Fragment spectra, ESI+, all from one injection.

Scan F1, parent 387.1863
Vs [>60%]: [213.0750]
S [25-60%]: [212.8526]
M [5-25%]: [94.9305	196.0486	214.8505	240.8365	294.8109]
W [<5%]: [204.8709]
No confident match or formula. CE 27.5.

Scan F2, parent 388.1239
Vs [>60%]: [120.0447 [C7H6NO+]]
M [5-25%]: [92.0501 [C6H6N+]	141.0184 [C6H5O4+]	194.0814 [C10H12NO3+ (C6H10O7 lost)]	212.0917 [C10H14NO4+ (C6H8O6 lost)]]
Composition C16H22NO10+; not identified further. CE 27.5.

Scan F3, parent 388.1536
Vs [>60%]: [210.1126 [C11H16NO3+ (C5H10N2O3S lost)]]
S [25-60%]: [81.0706 [C6H9+]	84.0450 [C4H6NO+]	114.0553 [C5H8NO2+]	130.0500 [C5H8NO3+]	142.0499 [C6H8NO3+]]
M [5-25%]: [68.0503 [C4H6N+]	79.0549 [C6H7+]	86.0607 [C4H8NO+]	94.0657 [C6H8N+]	98.0605 [C5H8NO+]	116.0167 [C4H6NOS+]	122.0604 [C7H8NO+]	140.0707 [C7H10NO2+]	142.0328 [C6H8NOS+]	168.0657 [C8H10NO3+]	211.1163	245.0594 [C9H13N2O4S+ (C7H13NO2 lost)]	291.0646 [C10H15N2O6S+ (C6H11N lost)]	388.1536 [precursor]]
W [<5%]: [126.0375 [C6H8NS+]	313.1214 [C14H21N2O4S+ (C2H5NO2 lost)]]
Ion C16H26N3O6S+, likely [M+H]+ of C16H25N3O6S; structure open. Class: Carboxylic acids and derivatives. CE 27.5.

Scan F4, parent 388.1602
Vs [>60%]: [85.0291 [C4H5O2+]	105.0187 [C3H5O4+]	127.0392 [C6H7O3+]]
S [25-60%]: [69.0343 [C4H5O+]	87.0083 [C3H3O3+]	97.0290 [C5H5O2+]	109.0288 [C6H5O2+]	145.0496 [C6H9O4+]]
M [5-25%]: [53.0395 [C4H5+]	55.0187 [C3H3O+]	57.0344 [C3H5O+]	73.0292 [C3H5O2+]	81.0342 [C5H5O+]	99.0445 [C5H7O2+]	105.0703 [C8H9+]	159.0289 [C6H7O5+]	231.0501 [C9H11O7+ (C8H15NO2 lost)]	249.0609 [C9H13O8+ (C8H13NO lost)]]
W [<5%]: [61.0293 [C2H5O2+]	71.0500 [C4H7O+]	189.0398 [C7H9O6+ (C10H17NO3 lost)]]
Ion C17H26NO9+, likely [M+NH4]+ of C17H22O9; structure open. Class: Organooxygen compounds. CE 27.5.
Chance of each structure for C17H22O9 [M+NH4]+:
O=C(O)CC(=O)OCC1OC(OCCc2ccccc2)C(O)C(O)C1O (in silico) (0.15)
something else (0.85)

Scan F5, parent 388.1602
Vs [>60%]: [97.0289 [C5H5O2+]	127.0392 [C6H7O3+]	145.0496 [C6H9O4+]]
S [25-60%]: [69.0343 [C4H5O+]	81.0342 [C5H5O+]	85.0291 [C4H5O2+]	87.0083 [C3H3O3+]	99.0445 [C5H7O2+]	231.0499 [C9H11O7+ (C8H15NO2 lost)]]
M [5-25%]: [57.0344 [C3H5O+]	71.0499 [C4H7O+]	105.0186 [C3H5O4+]	105.0703 [C8H9+]	109.0287 [C6H5O2+]	249.0607]
W [<5%]: [204.0659]
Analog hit: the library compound | Cc1cc(OC2OC(COC(=O)CC(=O)O)C(O)C(O)C2O)c(C(C)C)cc1O | [M+NH4]+ | delta -44.0262 | -C2H4O. Formula C17H22O9, [M+NH4]+. Treat the relationship as a lead only. CE 27.5.

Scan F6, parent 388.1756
Vs [>60%]: [121.0651 [C8H9O+]	145.0285 [C9H5O2+]	177.0547 [C10H9O3+]]
S [25-60%]: [251.0916 [C13H15O5+ (C8H11NO lost)]]
M [5-25%]: [89.0392 [C7H5+]	91.0549 [C7H7+]	93.0705 [C7H9+]	103.0547 [C8H7+]	117.0339 [C8H5O+]	149.0598 [C9H9O2+]	162.0312	200.0470	215.0705 [C13H11O3+ (C8H15NO3 lost)]	219.0650 [C12H11O4+ (C9H15NO2 lost)]	233.0808 [C13H13O4+ (C8H13NO2 lost)]	314.1388 [C18H20NO4+ (C3H6O2 lost)]	388.1734 [precursor]]
W [<5%]: [155.0492 [C11H7O+]	178.0586]
Composition C21H26NO6+; not identified further. CE 27.5.

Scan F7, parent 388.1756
Vs [>60%]: [145.0285 [C9H5O2+]	177.0547 [C10H9O3+]]
S [25-60%]: [117.0338 [C8H5O+]	121.0651 [C8H9O+]	251.0916 [C13H15O5+ (C8H11NO lost)]	388.1756 [precursor]]
M [5-25%]: [89.0392 [C7H5+]	91.0549 [C7H7+]	93.0705 [C7H9+]	103.0547 [C8H7+]	149.0598 [C9H9O2+]	162.0314	219.0654 [C12H11O4+ (C9H15NO2 lost)]	314.1387 [C18H20NO4+ (C3H6O2 lost)]]
Composition C21H26NO6+; not identified further. Class: Cinnamic acids and derivatives. CE 27.5.

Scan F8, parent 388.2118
Vs [>60%]: [388.2119 [precursor]]
M [5-25%]: [138.1278 [C9H16N+]	204.1384 [C13H18NO+ (C9H12O4 lost)]	275.1279 [C16H19O4+ (C6H11NO lost)]]
W [<5%]: [69.0343 [C4H5O+]	79.0548 [C6H7+]	81.0706 [C6H9+]	91.0549 [C7H7+]	93.0705 [C7H9+]	96.0812 [C6H10N+]	120.0812 [C8H10N+]	127.0391 [C6H7O3+]	136.1122 [C9H14N+]	148.0758 [C9H10NO+]	155.0343 [C7H7O4+]	162.1278 [C11H16N+]	165.0551 [C9H9O3+]	176.1435 [C12H18N+]	205.1438	206.1539 [C13H20NO+ (C9H10O4 lost)]	260.1644 [C16H22NO2+ (C6H8O3 lost)]	273.1111]
Composition C22H30NO5+; not identified further. CE 27.5.

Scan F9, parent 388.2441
Vs [>60%]: [86.0971 [C5H12N+]]
S [25-60%]: [162.0762 [C6H12NO4+]	199.1806 [C11H23N2O+ (C7H11NO5 lost)]]
M [5-25%]: [69.0707 [C5H9+]	84.0451 [C4H6NO+]	84.0815 [C5H10N+]	129.1024 [C6H13N2O+]	144.0656 [C6H10NO3+]	227.1756 [C12H23N2O2+ (C6H11NO4 lost)]	275.1598 [C12H23N2O5+ (C6H11NO lost)]]
W [<5%]: [85.0846	102.0555 [C4H8NO2+]]
Ion C18H34N3O6+, likely [M+H]+ of C18H33N3O6; structure open. CE 27.5.

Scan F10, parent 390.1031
Vs [>60%]: [163.0391 [C9H7O3+]]
M [5-25%]: [69.0320	111.0445 [C6H7O2+]	117.0339 [C8H5O+]	121.0651 [C8H9O+]	135.0443 [C8H7O2+]	139.0389 [C7H7O3+]	145.0287 [C9H5O2+]	313.0563 [C13H13O9+ (C2H7NO2 lost)]	355.0661 [C15H15O10+ (H2O + NH3 lost)]]
W [<5%]: [88.1127	89.0394 [C7H5+]	107.0496 [C7H7O+]	138.0912]
Composition C15H20NO11+; not identified further. Class: Organooxygen compounds. CE 27.5.

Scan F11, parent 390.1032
Vs [>60%]: [163.0392 [C9H7O3+]]
M [5-25%]: [89.0392 [C7H5+]	117.0340 [C8H5O+]	135.0443 [C8H7O2+]	145.0286 [C9H5O2+]	164.0429	193.0498 [C10H9O4+ (C5H11NO7 lost)]]
W [<5%]: [372.2015]
Composition C15H20NO11+; not identified further. CE 27.5.

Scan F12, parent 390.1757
Vs [>60%]: [165.0912 [C10H13O2+]]
S [25-60%]: [193.0861 [C11H13O3+ (C6H15NO6 lost)]	211.0965 [C11H15O4+ (C6H13NO5 lost)]]
M [5-25%]: [85.0290 [C4H5O2+]	109.0764	110.0798	137.0959 [C9H13O+]	252.0980	253.1010]
W [<5%]: [161.0597 [C10H9O2+]]
Ion C17H28NO9+, likely [M+NH4]+ of C17H24O9; structure open. Class: Organooxygen compounds. CE 27.5.

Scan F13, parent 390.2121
Vs [>60%]: [99.0445 [C5H7O2+]	141.0910 [C8H13O2+]	175.1118 [C12H15O+]]
S [25-60%]: [71.0499 [C4H7O+]	81.0704 [C6H9+]	95.0861 [C7H11+]	105.0702 [C8H9+]	123.0808 [C8H11O+]	193.1224 [C12H17O2+ (C6H15NO6 lost)]]
M [5-25%]: [55.0550 [C4H7+]	67.0550 [C5H7+]	79.0549 [C6H7+]	85.0291 [C4H5O2+]	93.0706 [C7H9+]	101.0602 [C5H9O2+]	119.0857 [C9H11+]	133.1012 [C10H13+]	142.0777	149.0232 [C8H5O3+]	157.1014 [C12H13+]	163.0393 [C9H7O3+]	176.1151]
Ion C18H32NO8+, likely [M+NH4]+ of C18H28O8; structure open. CE 27.5.

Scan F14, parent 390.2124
Vs [>60%]: [372.2020 [C18H30NO7+ (H2O lost)]]
S [25-60%]: [80.0502 [C5H6N+]	166.1228 [C10H16NO+]	326.1965 [C17H28NO5+ (CH2O2 + H2O lost)]]
M [5-25%]: [94.0656 [C6H8N+]	95.0498 [C6H7O+]	106.0656 [C7H8N+]	138.0914 [C8H12NO+]	148.0759 [C9H10NO+]	148.1121 [C10H14N+]	163.0390 [C9H7O3+]	220.1333	224.1646 [C13H22NO2+ (C5H10O6 lost)]	232.1334	250.1438	270.1707 [C14H24NO4+ (C4H8O4 lost)]	290.1746 [C17H24NO3+ (CH8O5 lost)]	308.1856 [C17H26NO4+ (CH6O4 lost)]	336.1794	344.2066 [C17H30NO6+ (CH2O2 lost)]	373.2057	390.2139 [precursor]]
Ion C18H32NO8+, likely [M+H]+ of C18H31NO8; structure open. CE 27.5.

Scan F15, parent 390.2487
Vs [>60%]: [133.1013 [C10H13+]	175.1483 [C13H19+]]
S [25-60%]: [119.0858 [C9H11+]	211.1692 [C13H23O2+ (C6H13NO5 lost)]]
M [5-25%]: [81.0705 [C6H9+]	91.0549 [C7H7+]	95.0860 [C7H11+]	99.0808 [C6H11O+]	105.0704 [C8H9+]	107.0859 [C8H11+]	135.1167 [C10H15+]	176.1515	193.1587 [C13H21O+ (C6H15NO6 lost)]]
W [<5%]: [85.0290 [C4H5O2+]	93.0709 [C7H9+]	109.1016 [C8H13+]	149.0240 [C8H5O3+]]
Ion C19H36NO7+, likely [M+NH4]+ of C19H32O7; structure open. Class: Prenol lipids. CE 27.5.

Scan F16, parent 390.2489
Vs [>60%]: [109.1017 [C8H13+]	135.1169 [C10H15+]	175.1481 [C13H19+]	193.1593 [C13H21O+ (C6H15NO6 lost)]	211.1693 [C13H23O2+ (C6H13NO5 lost)]]
S [25-60%]: [67.0551 [C5H7+]	81.0705 [C6H9+]	85.0291 [C4H5O2+]	95.0863 [C7H11+]	119.0859 [C9H11+]	133.1015 [C10H13+]]
M [5-25%]: [69.0344 [C4H5O+]	69.0706 [C5H9+]	105.0703 [C8H9+]	107.0860 [C8H11+]	109.0654 [C7H9O+]	121.1013 [C9H13+]	123.0807 [C8H11O+]	137.0963 [C9H13O+]	151.1116 [C10H15O+]	151.1483 [C11H19+]	247.0967]
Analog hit: 3,5,5-Trimethyl-4-[3-(beta-D-glucopyranosyloxy)butyl]-2-cyclohexene-1-one | CC1=CC(=O)CC(C)(C)C1CCC(C)OC1OC(CO)C(O)C(O)C1O | [M+H]+ | delta +17.0265 | +H3N. That gives C19H36NO7+. Reads as ammonia added, most simply the ammonium adduct of the same compound. The link is tentative. CE 27.5.

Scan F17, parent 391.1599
Vs [>60%]: [125.0963 [C8H13O+]	143.1068 [C8H15O2+]	149.0234 [C8H5O3+]]
S [25-60%]: [71.0500 [C4H7O+]	85.0291 [C4H5O2+]	95.0497 [C6H7O+]	107.0859 [C8H11+]	127.0392 [C6H7O3+]	167.1072 [C10H15O2+]]
M [5-25%]: [55.0551 [C4H7+]	57.0707 [C4H9+]	69.0343 [C4H5O+]	71.0862 [C5H11+]	81.0342 [C5H5O+]	87.0084 [C3H3O3+]	97.0292 [C5H5O2+]	97.1016 [C7H13+]	105.0187 [C3H5O4+]	109.0290 [C6H5O2+]	137.0963 [C9H13O+]	159.0291 [C6H7O5+]	159.1168 [C12H15+]]
Composition C17H27O10+; not identified further. CE 27.5.

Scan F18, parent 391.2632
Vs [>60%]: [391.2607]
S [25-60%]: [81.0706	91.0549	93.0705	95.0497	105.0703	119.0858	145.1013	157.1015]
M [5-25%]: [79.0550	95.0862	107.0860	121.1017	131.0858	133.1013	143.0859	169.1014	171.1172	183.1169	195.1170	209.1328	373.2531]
Not annotated. CE 27.5.

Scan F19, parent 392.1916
Vs [>60%]: [195.1019 [C11H15O3+ (C6H15NO6 lost)]]
S [25-60%]: [107.0496 [C7H7O+]	119.0165]
M [5-25%]: [91.0547 [C7H7+]	93.0707 [C7H9+]	95.0499 [C6H7O+]	105.0705 [C8H9+]	122.0271	135.0811 [C9H11O+]	149.0597 [C9H9O2+]	149.0969 [C10H13O+]	151.0392 [C8H7O3+]	163.0752 [C10H11O2+]	167.0705 [C9H11O3+]	177.0550 [C10H9O3+]	191.0367	208.0641	338.1771	374.2023]
W [<5%]: [73.0113	85.0293 [C4H5O2+]	87.0451 [C4H7O2+]]
Ion C17H30NO9+, likely [M+NH4]+ of C17H26O9; structure open. CE 27.5.

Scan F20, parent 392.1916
Vs [>60%]: [195.1017 [C11H15O3+ (C6H15NO6 lost)]]
S [25-60%]: [107.0492 [C7H7O+]	119.0165	149.0601 [C9H9O2+]	151.0393 [C8H7O3+]	177.0546 [C10H9O3+]]
M [5-25%]: [87.0449 [C4H7O2+]	93.0708 [C7H9+]	95.0502 [C6H7O+]	105.0705 [C8H9+]	122.0272	137.0595 [C8H9O2+]	149.0234 [C8H5O3+]	163.0395 [C9H7O3+]	163.0749 [C10H11O2+]	167.0710 [C9H11O3+]	181.0654 [C13H9O+]	208.0643	216.0887	273.1122 [C16H17O4+ (CH13NO5 lost)]	300.1067	374.1990]
Ion C17H30NO9+, likely [M+NH4]+ of C17H26O9; structure open. CE 27.5.

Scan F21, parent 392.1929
Vs [>60%]: [70.0659 [C4H8N+]	110.0717 [C5H8N3+]	213.1235 [C10H17N2O3+ (C8H9N3O2 lost)]]
S [25-60%]: [152.0820 [C7H10N3O+]]
M [5-25%]: [116.0710 [C5H10NO2+]	180.0769 [C8H10N3O2+]]
W [<5%]: [214.1271	392.1932 [precursor]]
Ion C18H26N5O5+, likely [M+H]+ of C18H25N5O5; structure open. Class: Polypeptides. CE 27.5.
Chance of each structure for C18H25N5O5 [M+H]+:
CC(=O)NC(Cc1cnc[nH]1)C(=O)N1CCCC1C(=O)N1CCCC1C(=O)O (in silico) (0.25)
something else (0.75)

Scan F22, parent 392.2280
Vs [>60%]: [135.1170 [C10H15+]	195.1381 [C12H19O2+ (C6H15NO6 lost)]]
S [25-60%]: [79.0550 [C6H7+]	85.0292 [C4H5O2+]	93.0705 [C7H9+]]
M [5-25%]: [57.0707 [C4H9+]	83.0498 [C5H7O+]	95.0861 [C7H11+]	97.0289 [C5H5O2+]	97.0654 [C6H9O+]	107.0496 [C7H7O+]	107.0862 [C8H11+]	125.0599 [C7H9O2+]	133.1013 [C10H13+]	139.0754 [C8H11O2+]	149.1329 [C11H17+]	177.1276 [C12H17O+]]
W [<5%]: [69.0708 [C5H9+]	81.0705 [C6H9+]	91.0549 [C7H7+]	127.0392 [C6H7O3+]	136.1201]
Neutral formula C18H30O8 ([M+NH4]+); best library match 2-[2-[(Z)-pent-2-enyl]-3-[3,4,5-trihydroxy-6-(hydroxymethyl)oxan-2-yl]oxycyclopentyl]acetic acid, SMILES CCC=CCC1C(CC(=O)O)CCC1OC1OC(CO)C(O)C(O)C1O. No standard was run, so an isomer is possible. CE 27.5.

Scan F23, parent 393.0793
Vs [>60%]: [247.0425 [C7H12NaO8+ (C9H6O2 lost)]]
S [25-60%]: [147.0441 [C9H7O2+]	393.0793 [precursor]]
M [5-25%]: [91.0548 [C7H7+]	119.0494 [C8H7O+]	169.0262 [C9H6NaO2+]	229.0318 [C7H10NaO7+ (C9H8O3 lost)]]
Ion C16H18NaO10+, likely [M+Na]+ of C16H18O10; structure open. CE 27.5.

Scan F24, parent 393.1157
Vs [>60%]: [393.1155 [precursor]]
S [25-60%]: [349.1257 [C16H22NaO7+ (CO2 lost)]]
W [<5%]: [307.1151 [C14H20NaO6+ (C3H2O3 lost)]	350.1302]
Ion C17H22NaO9+, likely [M+Na]+ of C17H22O9; structure open. Class: Organooxygen compounds. CE 27.5.

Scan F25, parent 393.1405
Vs [>60%]: [259.0828 [C12H11N4O3+ (C5H10O4 lost)]	393.1406 [precursor]]
S [25-60%]: [188.0820 [C10H10N3O+]]
M [5-25%]: [57.0344 [C3H5O+]	69.0344 [C4H5O+]	81.0342 [C5H5O+]	99.0446 [C5H7O2+]	214.0616 [C11H8N3O2+ (C6H13NO5 lost)]	232.0719 [C11H10N3O3+ (C6H11NO4 lost)]]
W [<5%]: [61.0294 [C2H5O2+]	71.0500 [C4H7O+]	73.0293 [C3H5O2+]	161.0710 [C9H9N2O+]	216.0757	234.0869 [C11H12N3O3+ (C6H9NO4 lost)]	260.0882	375.1322]
Ion C17H21N4O7+, likely [M+H]+ of C17H20N4O7; structure open. Class: Pteridines and derivatives. CE 27.5.
Chance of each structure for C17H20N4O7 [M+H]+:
Cc1cc2c(nc3c(=O)[nH]c(=O)nc-3n2CC(O)C(O)C(O)CO)c(O)c1C (in silico) (0.12)
COc1cc2c(cc1C)nc1c(=O)[nH]c(=O)nc-1n2CC(O)C(O)C(O)CO (0.05)
Cc1cc2nc3c(=O)[nH]c(=O)nc-3n(CC(O)C(O)C(O)CO)c2cc1CO (0.04)
Cc1cc2nc3c(=O)[nH]c(=O)nc-3n(CC(O)C(O)C(O)CO)c2c(O)c1C (in silico) (0.04)
something else (0.75)

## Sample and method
Organism listed for the study: Persicaria chinensis
Instrument: Q Exactive
Data set: Reference metabolome of Persicaria chinensis, several tissues, redundant spectra removed
